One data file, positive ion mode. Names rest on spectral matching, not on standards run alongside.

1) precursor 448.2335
297.1337(100) C15H21O6+ loss of C9H13NO,133.0645(85) C9H9O+,431.2076(52) C24H31O7+ loss of NH3,279.1227(24) C15H19O5+ loss of C9H15NO2,448.2332(17) C24H34NO7+ (precursor),151.0747(4) C9H11O2+,105.0702(2),129.0551(2),413.1942(2)
Likely formula C24H30O7 ([M+NH4]+, ion C24H34NO7+). Confidence 0.97. Elutes at 0.6 min.

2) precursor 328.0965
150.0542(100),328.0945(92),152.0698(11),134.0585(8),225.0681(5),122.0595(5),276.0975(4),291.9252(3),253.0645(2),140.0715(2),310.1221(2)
Not annotated. Elutes at 0.3 min.

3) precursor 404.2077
387.1792(100) C22H27O6+ loss of NH3,105.0704(47) C8H9+,404.2061(35) C22H30NO6+ (precursor),121.0648(34) C8H9O+,267.1215(21) C14H19O5+ loss of C8H11NO,147.0644(8) C6H11O4+,129.0543(5) C6H9O3+,369.1695(5) C22H25O5+ loss of H2O + NH3,281.1024(4) C14H17O6+ loss of C8H13N,93.0709(4),69.0348(4),111.0446(2),119.0488(2)
Likely formula C22H26O6 ([M+NH4]+, ion C22H30NO6+). Confidence 0.99. Elutes at 0.5 min.
Chance of each structure for C22H26O6 [M+NH4]+: 47% Cc1ccc(C2OC3COC(c4ccc(C)cc4)OC3C(C(O)CO)O2)cc1; 6% Cc1cccc(C2OC3COC(c4cccc(C)c4)OC3C(C(O)CO)O2)c1; 5% Cc1ccccc1C1OC2COC(c3ccccc3C)OC2C(C(O)CO)O1; 4% Cc1ccc(C2OCC(C3OC(c4ccc(C)cc4)OC3C(O)CO)O2)cc1; 38% none of these

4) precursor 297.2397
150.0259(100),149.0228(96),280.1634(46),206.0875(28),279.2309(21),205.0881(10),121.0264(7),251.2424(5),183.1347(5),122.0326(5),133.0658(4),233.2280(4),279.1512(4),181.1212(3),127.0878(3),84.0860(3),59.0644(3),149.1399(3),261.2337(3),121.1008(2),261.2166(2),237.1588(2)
Not annotated. Elutes at 0.9 min.

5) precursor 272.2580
254.2469(100) C16H32NO+ loss of H2O,272.2570(53) C16H34NO2+ (precursor),212.2355(14),224.2376(7) C15H30N+ loss of CH4O2,255.2299(6),236.2360(6) C16H30N+ loss of 2 H2O,87.0434(3),219.2062(3),237.1743(3),255.1622(2)
Likely formula C16H33NO2 ([M+H]+, ion C16H34NO2+). Confidence 0.94. Elutes at 1.1 min.

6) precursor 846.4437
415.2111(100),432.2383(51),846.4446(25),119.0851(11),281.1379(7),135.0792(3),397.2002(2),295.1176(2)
Unassigned. Elutes at 0.6 min.

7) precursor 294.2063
221.1172(100) C13H17O3+ loss of C4H11N,294.2063(53) C17H28NO3+ (precursor),161.0957(42) C11H13O+ loss of C6H15NO2,203.1059(31),277.1790(22) C17H25O3+ loss of NH3,165.0535(15) C9H9O3+ loss of C8H19N,179.1055(10) C11H15O2+ loss of C6H13NO,175.1119(8) C12H15O+ loss of C5H13NO2,277.2386(6),137.0591(4),57.0724(3)
Ion formula C17H28NO3+; adduct and structure open. Class: Benzene and substituted derivatives. Confidence 1.00. Elutes at 1.0 min.

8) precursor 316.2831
281.2469(100) C18H33O2+ loss of H2O + NH3,299.2581(44) C18H35O3+ loss of NH3,263.2379(14) C18H31O+ loss of 2 H2O + NH3,316.2848(13) C18H38NO3+ (precursor),245.2244(8),253.2471(5),57.0723(4),95.0844(4),123.1132(4),155.1418(4),235.2395(3),280.2625(3),81.0702(3),109.0996(3),299.1969(3),97.1017(3),137.1324(3),83.0851(3),111.1171(2),141.1244(2),121.1010(2)
Likely formula C18H34O3 ([M+NH4]+, ion C18H38NO3+). Class: Fatty Acyls. Confidence 0.98. Elutes at 1.1 min.
Chance of each structure for C18H34O3 [M+NH4]+: 19% 10-Oxooctadecanoic acid, CCCCCCCCC(=O)CCCCCCCCC(=O)O; 13% FA 18:1+1O, CCCCCCCCC1OC1CCCCCCCC(=O)O; 10% 9-Oxooctadecanoic acid, CCCCCCCCCC(=O)CCCCCCCC(=O)O; 3% 8-oxo-octadecanoic acid, CCCCCCCCCCC(=O)CCCCCCC(=O)O; 3% 12-Oxooctadecanoic acid, CCCCCCC(=O)CCCCCCCCCCC(=O)O; 52% none of these

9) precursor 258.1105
258.1093(100) C8H21NO6P+ (precursor),104.1067(86) C5H14NO+ choline,124.9993(69) C2H6O4P+ loss of C6H15NO2,184.0724(37) C5H15NO4P+ phosphocholine head group,86.0970(28) C5H12N+ loss of C3H9O6P,166.0617(21) C5H13NO3P+ (piece *P(=O)([O-])OCC[N+](C)(C)C),98.9841(11) H4O4P+ loss of C8H17NO2,60.0829(10),71.0743(6),199.0367(2),240.0991(2)
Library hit: Glycero-3-phosphocholine; C8H20NO6P; [M+H]+; C[N+](C)(C)CCOP(=O)([O-])OCC(O)CO. Elutes at 0.3 min.

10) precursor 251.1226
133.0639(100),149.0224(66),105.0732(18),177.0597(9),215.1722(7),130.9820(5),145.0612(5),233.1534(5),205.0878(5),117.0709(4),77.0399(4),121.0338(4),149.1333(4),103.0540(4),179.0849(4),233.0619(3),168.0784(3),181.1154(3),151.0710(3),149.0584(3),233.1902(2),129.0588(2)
Not annotated. Elutes at 0.9 min.

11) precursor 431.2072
133.0638(100) C9H9O+,297.1335(84) C15H21O6+ loss of C9H10O,431.2066(44) C24H31O7+ (precursor),279.1228(18) C15H19O5+ loss of C9H12O2,415.2119(4),151.0742(3),129.0531(3),105.0695(3),413.1956(3),119.0839(3)
Likely formula C24H30O7 ([M+H]+, ion C24H31O7+). Confidence 0.97. Elutes at 0.6 min.

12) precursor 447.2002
133.0640(100) C9H9O+,429.1898(89) C24H29O7+ loss of H2O,297.1339(39) C15H21O6+ loss of C9H10O2,447.1977(33) C24H31O8+ (precursor),279.1223(26) C15H19O5+ loss of C9H12O3,411.1761(15),430.1937(8),59.0616(4),365.1686(4),105.0680(4),364.9652(3),151.0759(3),195.1169(3),129.0512(3),243.1055(3),119.0858(3)
Likely formula C24H30O8 ([M+H]+, ion C24H31O8+). Confidence 0.91. Elutes at 0.6 min.

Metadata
Organism or sample type: Homo sapiens
This injection: genotype: PNPLA3 knockdown (shRNA); medium: delipidated serum DMEM; strain: HuH-7_Lok; treatment: BSA-oleate; material: HuH-7_Lok liver cell line cells; dose: 200 µM oleate for 24 h
Data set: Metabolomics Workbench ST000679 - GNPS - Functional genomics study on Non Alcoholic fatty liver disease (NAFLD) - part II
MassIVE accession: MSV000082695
